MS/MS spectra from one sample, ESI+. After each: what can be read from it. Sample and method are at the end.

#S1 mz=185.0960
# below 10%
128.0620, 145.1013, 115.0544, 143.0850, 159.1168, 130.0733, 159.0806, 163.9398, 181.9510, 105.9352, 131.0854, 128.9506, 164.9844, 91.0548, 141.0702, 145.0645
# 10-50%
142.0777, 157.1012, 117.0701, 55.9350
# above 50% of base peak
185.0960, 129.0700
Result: The ion is C13H13O+. Estimated probability 1.00. Elutes at 6.6 min.
Annotated peaks: 185.0960: C13H13O+ (precursor) | 159.0806: C11H11O+ loss of C2H2 | 157.1012: C12H13+ loss of CO | 145.0645: C10H9O+ loss of C3H4 | 143.0850: C11H11+ loss of C2H2O | 142.0777: C11H10+• | 141.0702: C11H9+ loss of C2H4O | 129.0700: C10H9+ loss of C3H4O | 128.0620: C10H8+• | 117.0701: C9H9+ loss of C4H4O | 115.0544: C9H7+ loss of C4H6O | 91.0548: C7H7+ loss of C6H6O

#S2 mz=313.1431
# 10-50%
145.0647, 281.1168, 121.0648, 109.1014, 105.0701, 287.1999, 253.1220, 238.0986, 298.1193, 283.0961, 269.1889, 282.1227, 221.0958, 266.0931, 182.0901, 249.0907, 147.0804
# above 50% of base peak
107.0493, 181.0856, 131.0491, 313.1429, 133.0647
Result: The ion is C19H21O4+. Estimated probability 0.99. Elutes at 6.4 min.
Annotated peaks: 313.1429: C19H21O4+ (precursor) | 283.0961: C17H15O4+ loss of C2H6 | 281.1168: C18H17O3+ loss of CH4O | 253.1220: C17H17O2+ loss of C2H4O2 | 249.0907: C17H13O2+ loss of C2H8O2 | 238.0986: C16H14O2+• | 221.0958: C16H13O+ loss of C3H8O3 | 181.0856: C10H13O3+ | 145.0647: C10H9O+ | 133.0647: C9H9O+ | 131.0491: C9H7O+ | 121.0648: C8H9O+ | 109.1014: C8H13+ | 107.0493: C7H7O+ | 105.0701: C8H9+

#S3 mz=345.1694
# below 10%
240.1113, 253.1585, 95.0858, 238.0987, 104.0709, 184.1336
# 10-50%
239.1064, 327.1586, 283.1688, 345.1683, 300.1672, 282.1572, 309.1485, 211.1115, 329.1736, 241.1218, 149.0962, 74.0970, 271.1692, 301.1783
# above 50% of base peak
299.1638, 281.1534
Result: C20H25O5+; most likely C20H24O5 as [M+H]+. No structure assigned. Estimated probability 0.92. Elutes at 6.5 min.
Annotated peaks: 345.1683: C20H25O5+ (precursor) | 309.1485: C20H21O3+ loss of 2 H2O | 299.1638: C19H23O3+ loss of CH2O2 | 283.1688: C19H23O2+ loss of CH2O3 | 281.1534: C19H21O2+ loss of CH2O2 + H2O | 271.1692: C18H23O2+ loss of C2H2O3 | 253.1585: C18H21O+ loss of C2H4O4 | 241.1218: C16H17O2+ | 239.1064: C16H15O2+ | 211.1115: C15H15O+ | 95.0858: C7H11+

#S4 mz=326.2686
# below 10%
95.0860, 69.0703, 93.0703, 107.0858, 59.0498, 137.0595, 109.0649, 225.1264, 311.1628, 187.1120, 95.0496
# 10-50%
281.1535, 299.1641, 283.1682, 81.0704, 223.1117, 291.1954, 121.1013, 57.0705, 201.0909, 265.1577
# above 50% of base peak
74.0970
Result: The ion is C19H36NO3+. Estimated probability 0.98. Elutes at 6.3 min.
Annotated peaks: 137.0595: C8H9O2+ | 109.0649: C7H9O+ | 107.0858: C8H11+ | 95.0860: C7H11+ | 95.0496: C6H7O+ | 93.0703: C7H9+ | 81.0704: C6H9+ | 74.0970: C4H12N+ | 69.0703: C5H9+ | 59.0498: C3H7O+ | 57.0705: C4H9+

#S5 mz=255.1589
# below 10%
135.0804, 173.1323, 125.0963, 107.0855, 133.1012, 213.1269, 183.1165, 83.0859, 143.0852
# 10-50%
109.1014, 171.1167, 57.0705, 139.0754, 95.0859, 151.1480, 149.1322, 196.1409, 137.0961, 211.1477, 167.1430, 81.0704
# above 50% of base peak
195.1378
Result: The ion is C14H23O4+. Estimated probability 0.91. Elutes at 6.3 min.
Annotated peaks: 195.1378: C12H19O2+ loss of C2H4O2 | 183.1165: C14H15+ loss of H8O4 | 173.1323: C13H17+ loss of CH6O4 | 171.1167: C13H15+ loss of CH8O4 | 167.1430: C11H19O+ loss of C3H4O3 | 151.1480: C11H19+ | 149.1322: C11H17+ | 143.0852: C11H11+ | 139.0754: C8H11O2+ | 137.0961: C9H13O+ | 135.0804: C9H11O+ | 125.0963: C8H13O+ | 109.1014: C8H13+ | 107.0855: C8H11+ | 95.0859: C7H11+ | 83.0859: C6H11+ | 81.0704: C6H9+ | 57.0705: C4H9+

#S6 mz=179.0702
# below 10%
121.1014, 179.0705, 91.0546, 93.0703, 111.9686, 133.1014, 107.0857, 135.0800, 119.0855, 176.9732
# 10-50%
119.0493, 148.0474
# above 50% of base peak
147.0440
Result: C10H11O3+; most likely C10H10O3 as [M+H]+. No structure assigned. Estimated probability 0.94. Elutes at 6.6 min.
Annotated peaks: 179.0705: C10H11O3+ (precursor) | 147.0440: C9H7O2+ loss of CH4O | 119.0493: C8H7O+ loss of C2H4O2

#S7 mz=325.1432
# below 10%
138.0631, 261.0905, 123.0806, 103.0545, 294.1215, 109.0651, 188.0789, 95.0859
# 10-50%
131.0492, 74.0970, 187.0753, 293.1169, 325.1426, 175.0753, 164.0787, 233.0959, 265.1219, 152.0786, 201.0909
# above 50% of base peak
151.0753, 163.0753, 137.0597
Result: The ion is C20H21O4+. Estimated probability 1.00. Elutes at 6.8 min.
Annotated peaks: 325.1426: C20H21O4+ (precursor) | 293.1169: C19H17O3+ loss of CH4O | 265.1219: C18H17O2+ loss of C2H4O2 | 261.0905: C18H13O2+ loss of C2H8O2 | 233.0959: C17H13O+ loss of C3H8O3 | 201.0909: C13H13O2+ | 187.0753: C12H11O2+ | 175.0753: C11H11O2+ | 163.0753: C10H11O2+ | 151.0753: C9H11O2+ | 137.0597: C8H9O2+ | 131.0492: C9H7O+ | 123.0806: C8H11O+ | 109.0651: C7H9O+ | 103.0545: C8H7+ | 95.0859: C7H11+

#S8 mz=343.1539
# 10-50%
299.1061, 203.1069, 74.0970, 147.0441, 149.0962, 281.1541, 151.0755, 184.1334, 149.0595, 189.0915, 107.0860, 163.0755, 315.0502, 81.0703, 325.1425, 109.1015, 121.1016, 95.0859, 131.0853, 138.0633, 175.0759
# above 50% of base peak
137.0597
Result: The ion is C20H23O5+. Estimated probability 0.97. Elutes at 6.8 min.
Annotated peaks: 281.1541: C19H21O2+ loss of CH2O3 | 203.1069: C13H15O2+ | 189.0915: C12H13O2+ | 175.0759: C11H11O2+ | 163.0755: C10H11O2+ | 151.0755: C9H11O2+ | 149.0595: C9H9O2+ | 147.0441: C9H7O2+ | 137.0597: C8H9O2+ | 109.1015: C8H13+ | 107.0860: C8H11+ | 95.0859: C7H11+ | 81.0703: C6H9+

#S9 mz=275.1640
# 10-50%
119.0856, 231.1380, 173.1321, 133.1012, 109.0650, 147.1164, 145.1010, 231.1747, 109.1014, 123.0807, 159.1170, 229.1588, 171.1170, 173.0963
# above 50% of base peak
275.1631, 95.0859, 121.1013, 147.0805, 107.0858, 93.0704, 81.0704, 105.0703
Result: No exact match. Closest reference: 7-ethenyl-1,4a,7-trimethyl-6-oxo-2,3,4,8,8a,9,10,10a-octahydrophenanthrene-1-carboxylic acid, C=CC1(C)CC2CCC3C(C)(C(=O)O)CCCC3(C)C2=CC1=O ([M+H]+ 317.2111), shifted by -42.0470 (-C3H6). 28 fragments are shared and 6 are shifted. Formula C17H22O3, [M+H]+. The formula is firmer than the structure. Elutes at 6.4 min.
Annotated peaks: 275.1631: C17H23O3+ (precursor) | 229.1588: C16H21O+ loss of CH2O2 | 173.1321: C13H17+ | 173.0963: C12H13O+ | 171.1170: C13H15+ | 123.0807: C8H11O+ | 119.0856: C9H11+ | 109.1014: C8H13+ | 107.0858: C8H11+ | 105.0703: C8H9+ | 95.0859: C7H11+ | 93.0704: C7H9+ | 81.0704: C6H9+

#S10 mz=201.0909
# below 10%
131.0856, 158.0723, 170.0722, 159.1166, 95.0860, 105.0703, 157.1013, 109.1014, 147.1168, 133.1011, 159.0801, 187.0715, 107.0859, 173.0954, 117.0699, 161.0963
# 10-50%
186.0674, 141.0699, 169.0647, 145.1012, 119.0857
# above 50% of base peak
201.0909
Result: The ion is C13H13O2+. Estimated probability 0.98. Elutes at 6.8 min.
Annotated peaks: 201.0909: C13H13O2+ (precursor) | 186.0674: C12H10O2+• | 173.0954: C12H13O+ loss of CO | 170.0722: C12H10O+• | 169.0647: C12H9O+ loss of CH4O | 159.0801: C11H11O+ loss of C2H2O | 158.0723: C11H10O+• | 157.1013: C12H13+ loss of CO2 | 141.0699: C11H9+ loss of C2H4O2 | 119.0857: C9H11+ loss of C4H2O2 | 117.0699: C9H9+ loss of C4H4O2 | 105.0703: C8H9+ loss of C5H4O2

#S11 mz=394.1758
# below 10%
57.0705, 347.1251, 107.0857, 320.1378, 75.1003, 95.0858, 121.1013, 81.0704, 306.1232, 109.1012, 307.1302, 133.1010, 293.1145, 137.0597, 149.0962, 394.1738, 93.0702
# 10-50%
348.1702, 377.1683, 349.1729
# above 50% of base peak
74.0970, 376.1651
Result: C22H24N3O4+; most likely C22H23N3O4 as [M+H]+. No structure assigned. Estimated probability 0.96. Elutes at 6.5 min.
Annotated peaks: 394.1738: C22H24N3O4+ (precursor) | 376.1651: C22H22N3O3+ loss of H2O | 348.1702: C21H22N3O2+ loss of CH2O2 | 107.0857: C8H11+ | 95.0858: C7H11+ | 81.0704: C6H9+ | 74.0970: C4H12N+ | 57.0705: C4H9+

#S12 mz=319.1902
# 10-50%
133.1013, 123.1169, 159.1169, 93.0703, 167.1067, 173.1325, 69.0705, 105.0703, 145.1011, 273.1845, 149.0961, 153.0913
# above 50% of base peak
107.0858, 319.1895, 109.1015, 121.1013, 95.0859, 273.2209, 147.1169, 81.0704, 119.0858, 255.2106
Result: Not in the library, but it fragments like 7-ethenyl-1,4a,7-trimethyl-6-oxo-2,3,4,8,8a,9,10,10a-octahydrophenanthrene-1-carboxylic acid (C=CC1(C)CC2CCC3C(C)(C(=O)O)CCCC3(C)C2=CC1=O) offset by +1.9793 = +O -CH2. 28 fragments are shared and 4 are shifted. Formula C19H26O4, [M+H]+. Treat the relationship as a lead only. Elutes at 6.6 min.
Annotated peaks: 319.1895: C19H27O4+ (precursor) | 273.1845: C18H25O2+ loss of CH2O2 | 173.1325: C13H17+ | 123.1169: C9H15+ | 119.0858: C9H11+ | 109.1015: C8H13+ | 107.0858: C8H11+ | 105.0703: C8H9+ | 95.0859: C7H11+ | 93.0703: C7H9+ | 81.0704: C6H9+ | 69.0705: C5H9+

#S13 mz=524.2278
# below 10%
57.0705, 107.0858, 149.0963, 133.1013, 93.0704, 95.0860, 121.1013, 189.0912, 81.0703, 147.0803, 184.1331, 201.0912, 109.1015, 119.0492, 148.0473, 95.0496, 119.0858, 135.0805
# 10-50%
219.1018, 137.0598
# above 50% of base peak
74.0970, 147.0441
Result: The ion is C29H34NO8+. Estimated probability 1.00. Elutes at 6.8 min.
Annotated peaks: 219.1018: C13H15O3+ | 201.0912: C13H13O2+ | 189.0912: C12H13O2+ | 184.1331: C10H18NO2+ | 147.0441: C9H7O2+ | 137.0598: C8H9O2+ | 135.0805: C9H11O+ | 119.0858: C9H11+ | 119.0492: C8H7O+ | 109.1015: C8H13+ | 107.0858: C8H11+ | 95.0860: C7H11+ | 95.0496: C6H7O+ | 93.0704: C7H9+ | 81.0703: C6H9+ | 57.0705: C4H9+

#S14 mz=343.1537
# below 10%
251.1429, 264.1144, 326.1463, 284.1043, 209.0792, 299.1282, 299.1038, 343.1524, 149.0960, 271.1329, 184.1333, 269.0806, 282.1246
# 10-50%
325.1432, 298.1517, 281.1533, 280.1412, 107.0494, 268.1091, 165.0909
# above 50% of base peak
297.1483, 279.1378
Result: The ion is C20H23O5+. Estimated probability 1.00. Elutes at 6.4 min.
Annotated peaks: 343.1524: C20H23O5+ (precursor) | 325.1432: C20H21O4+ loss of H2O | 299.1282: C18H19O4+ loss of C2H4O | 297.1483: C19H21O3+ loss of CH2O2 | 281.1533: C19H21O2+ loss of CH2O3 | 279.1378: C19H19O2+ loss of CH2O2 + H2O | 268.1091: C17H16O3+• | 251.1429: C18H19O+ loss of C2H4O4 | 165.0909: C10H13O2+ | 107.0494: C7H7O+

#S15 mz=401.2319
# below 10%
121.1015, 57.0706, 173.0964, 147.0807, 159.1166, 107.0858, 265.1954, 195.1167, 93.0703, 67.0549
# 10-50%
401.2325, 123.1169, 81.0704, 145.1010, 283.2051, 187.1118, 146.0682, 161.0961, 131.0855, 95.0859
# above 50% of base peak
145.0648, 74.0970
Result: The ion is C24H33O5+. Estimated probability 1.00. Elutes at 6.8 min.
Annotated peaks: 401.2325: C24H33O5+ (precursor) | 283.2051: C20H27O+ | 265.1954: C20H25+ | 195.1167: C15H15+ | 187.1118: C13H15O+ | 173.0964: C12H13O+ | 161.0961: C11H13O+ | 145.0648: C10H9O+ | 123.1169: C9H15+ | 107.0858: C8H11+ | 95.0859: C7H11+ | 93.0703: C7H9+ | 81.0704: C6H9+ | 67.0549: C5H7+ | 57.0706: C4H9+

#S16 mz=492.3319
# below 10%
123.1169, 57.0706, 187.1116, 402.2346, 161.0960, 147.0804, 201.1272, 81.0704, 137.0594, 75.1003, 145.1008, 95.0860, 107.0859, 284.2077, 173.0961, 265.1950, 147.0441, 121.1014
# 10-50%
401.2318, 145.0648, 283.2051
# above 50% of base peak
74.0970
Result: The ion is C28H46NO6+. Estimated probability 0.93. Elutes at 6.8 min.
Annotated peaks: 283.2051: C20H27O+ | 201.1272: C14H17O+ | 187.1116: C13H15O+ | 161.0960: C11H13O+ | 145.0648: C10H9O+ | 137.0594: C8H9O2+ | 123.1169: C9H15+ | 81.0704: C6H9+ | 57.0706: C4H9+

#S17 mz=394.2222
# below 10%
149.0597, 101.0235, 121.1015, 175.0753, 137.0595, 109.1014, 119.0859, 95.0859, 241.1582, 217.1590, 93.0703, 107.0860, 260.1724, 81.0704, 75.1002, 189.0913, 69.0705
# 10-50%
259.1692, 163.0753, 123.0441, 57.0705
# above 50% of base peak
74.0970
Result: The ion is C21H32NO6+. Estimated probability 1.00. Elutes at 6.3 min.
Annotated peaks: 259.1692: C17H23O2+ | 241.1582: C17H21O+ | 217.1590: C15H21O+ | 189.0913: C12H13O2+ | 175.0753: C11H11O2+ | 163.0753: C10H11O2+ | 149.0597: C9H9O2+ | 137.0595: C8H9O2+ | 123.0441: C7H7O2+ | 119.0859: C9H11+ | 109.1014: C8H13+ | 107.0860: C8H11+ | 101.0235: C4H5O3+ | 95.0859: C7H11+ | 93.0703: C7H9+ | 81.0704: C6H9+ | 69.0705: C5H9+ | 57.0705: C4H9+

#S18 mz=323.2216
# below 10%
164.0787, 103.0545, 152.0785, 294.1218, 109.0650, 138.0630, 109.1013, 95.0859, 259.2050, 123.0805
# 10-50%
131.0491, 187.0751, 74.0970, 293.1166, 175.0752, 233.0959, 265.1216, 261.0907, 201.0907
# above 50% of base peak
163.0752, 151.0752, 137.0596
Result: C19H31O4+; most likely C19H30O4 as [M+H]+. No structure assigned. Estimated probability 0.94. Elutes at 6.8 min.
Annotated peaks: 175.0752: C11H11O2+ | 163.0752: C10H11O2+ | 151.0752: C9H11O2+ | 137.0596: C8H9O2+ | 131.0491: C9H7O+ | 123.0805: C8H11O+ | 109.1013: C8H13+ | 109.0650: C7H9O+ | 103.0545: C8H7+ | 95.0859: C7H11+
Ranked candidates for C19H30O4 [M+H]+: 8-Gingerol, CCCCCCCC(O)CC(=O)CCc1ccc(O)c(OC)c1: 0.10 | something else: 0.90

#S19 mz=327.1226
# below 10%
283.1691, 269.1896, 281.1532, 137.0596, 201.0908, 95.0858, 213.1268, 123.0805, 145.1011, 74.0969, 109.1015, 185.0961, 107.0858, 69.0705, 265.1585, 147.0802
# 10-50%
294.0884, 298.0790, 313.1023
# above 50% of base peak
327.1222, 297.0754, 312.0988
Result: The ion is C19H19O5+. Estimated probability 1.00. Elutes at 6.8 min.
Annotated peaks: 327.1222: C19H19O5+ (precursor) | 312.0988: C18H16O5+• | 297.0754: C17H13O5+ loss of C2H6 | 294.0884: C18H14O4+• | 213.1268: C15H17O+ | 201.0908: C13H13O2+ | 185.0961: C13H13O+ | 137.0596: C8H9O2+ | 123.0805: C8H11O+ | 109.1015: C8H13+ | 107.0858: C8H11+ | 95.0858: C7H11+ | 69.0705: C5H9+

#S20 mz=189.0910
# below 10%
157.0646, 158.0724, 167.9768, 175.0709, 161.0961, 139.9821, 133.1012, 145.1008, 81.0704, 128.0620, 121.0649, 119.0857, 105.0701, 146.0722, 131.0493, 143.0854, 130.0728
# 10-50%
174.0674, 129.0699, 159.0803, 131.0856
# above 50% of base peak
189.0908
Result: The ion is C12H13O2+. Estimated probability 1.00. Elutes at 6.8 min.
Annotated peaks: 189.0908: C12H13O2+ (precursor) | 174.0674: C11H10O2+• | 161.0961: C11H13O+ loss of CO | 159.0803: C11H11O+ loss of CH2O | 158.0724: C11H10O+• | 157.0646: C11H9O+ loss of CH4O | 143.0854: C11H11+ loss of CH2O2 | 131.0493: C9H7O+ loss of C3H6O | 129.0699: C10H9+ loss of C2H4O2 | 121.0649: C8H9O+ loss of C4H4O | 119.0857: C9H11+ loss of C3H2O2 | 105.0701: C8H9+ loss of C4H4O2 | 81.0704: C6H9+

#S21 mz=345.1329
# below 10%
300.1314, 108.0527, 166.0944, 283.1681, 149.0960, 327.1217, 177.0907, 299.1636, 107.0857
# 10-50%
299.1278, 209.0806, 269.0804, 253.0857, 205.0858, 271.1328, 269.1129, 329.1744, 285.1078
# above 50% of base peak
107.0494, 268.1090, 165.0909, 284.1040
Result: C19H21O6+; most likely C19H20O6 as [M+H]+. No structure assigned. Estimated probability 0.97. Elutes at 6.4 min.
Annotated peaks: 299.1278: C18H19O4+ loss of CH2O2 | 284.1040: C17H16O4+• | 271.1328: C17H19O3+ loss of C2H2O3 | 269.0804: C16H13O4+ loss of C3H8O2 | 268.1090: C17H16O3+• | 253.0857: C16H13O3+ loss of C3H8O3 | 209.0806: C11H13O4+ | 205.0858: C12H13O3+ | 177.0907: C11H13O2+ | 165.0909: C10H13O2+ | 107.0857: C8H11+ | 107.0494: C7H7O+

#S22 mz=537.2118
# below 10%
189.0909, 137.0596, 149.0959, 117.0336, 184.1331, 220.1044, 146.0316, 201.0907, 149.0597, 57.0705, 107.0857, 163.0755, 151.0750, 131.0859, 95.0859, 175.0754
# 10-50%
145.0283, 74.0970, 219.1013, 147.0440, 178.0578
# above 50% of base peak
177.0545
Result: The ion is C30H33O9+. Estimated probability 1.00. Elutes at 6.9 min.
Annotated peaks: 219.1013: C13H15O3+ | 201.0907: C13H13O2+ | 189.0909: C12H13O2+ | 177.0545: C10H9O3+ | 147.0440: C9H7O2+ | 145.0283: C9H5O2+ | 137.0596: C8H9O2+ | 117.0336: C8H5O+

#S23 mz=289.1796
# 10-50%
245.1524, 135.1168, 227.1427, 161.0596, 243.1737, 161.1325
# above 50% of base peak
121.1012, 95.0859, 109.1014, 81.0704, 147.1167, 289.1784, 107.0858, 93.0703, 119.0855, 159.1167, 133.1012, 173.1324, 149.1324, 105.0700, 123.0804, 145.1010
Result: Level 3: related to the [M+H]+ ion of 7-ethenyl-1,4a,7-trimethyl-6-oxo-2,3,4,8,8a,9,10,10a-octahydrophenanthrene-1-carboxylic acid, C=CC1(C)CC2CCC3C(C)(C(=O)O)CCCC3(C)C2=CC1=O, with -C2H4 (-28.0313 Da). 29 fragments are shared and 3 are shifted. Ion C18H25O3+, neutral C18H24O3. Treat the relationship as a lead only. Elutes at 6.3 min.
Annotated peaks: 289.1784: C18H25O3+ (precursor) | 173.1324: C13H17+ | 161.1325: C12H17+ | 149.1324: C11H17+ | 135.1168: C10H15+ | 123.0804: C8H11O+ | 119.0855: C9H11+ | 109.1014: C8H13+ | 107.0858: C8H11+ | 105.0700: C8H9+ | 95.0859: C7H11+ | 93.0703: C7H9+ | 81.0704: C6H9+

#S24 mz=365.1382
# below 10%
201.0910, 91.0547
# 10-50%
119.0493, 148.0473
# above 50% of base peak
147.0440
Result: Tentative composition C22H21O5+. Estimated probability 0.84. Elutes at 6.8 min.
Annotated peaks: 147.0440: C9H7O2+ | 119.0493: C8H7O+

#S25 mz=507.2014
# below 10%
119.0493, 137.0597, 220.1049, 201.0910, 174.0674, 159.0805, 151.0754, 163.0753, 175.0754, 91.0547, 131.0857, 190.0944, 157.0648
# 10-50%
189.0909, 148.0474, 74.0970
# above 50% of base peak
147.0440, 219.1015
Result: Neutral formula C29H30O8 ([M+H]+); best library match Lariciresinol p-coumarate, SMILES COc1cc(CC2COC(c3ccc(O)c(OC)c3)C2COC(=O)C=Cc2ccc(O)cc2)ccc1O. Compound class: Furanoid lignans. Elutes at 6.8 min.
Annotated peaks: 219.1015: C13H15O3+ | 201.0910: C13H13O2+ | 189.0909: C12H13O2+ | 163.0753: C10H11O2+ | 159.0805: C11H11O+ | 157.0648: C11H9O+ | 151.0754: C9H11O2+ | 147.0440: C9H7O2+ coumaroyl acylium | 137.0597: C8H9O2+ from *Cc1ccc(O)c(OC)c1 | 119.0493: C8H7O+ from *C=Cc1ccc(O)cc1 | 91.0547: C7H7+ benzyl/tropylium

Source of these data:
Source given for the study: environmental samples
Mass spectrometer: Q Exactive HF
Preparation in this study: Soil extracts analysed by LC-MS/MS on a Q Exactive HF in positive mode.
Method: positive mode LC-MS/MS, Q Exactive HF
Setting: forest
Material: forest soil
Title: Tuebingen Forest Soil Meta-Metabolome
Repository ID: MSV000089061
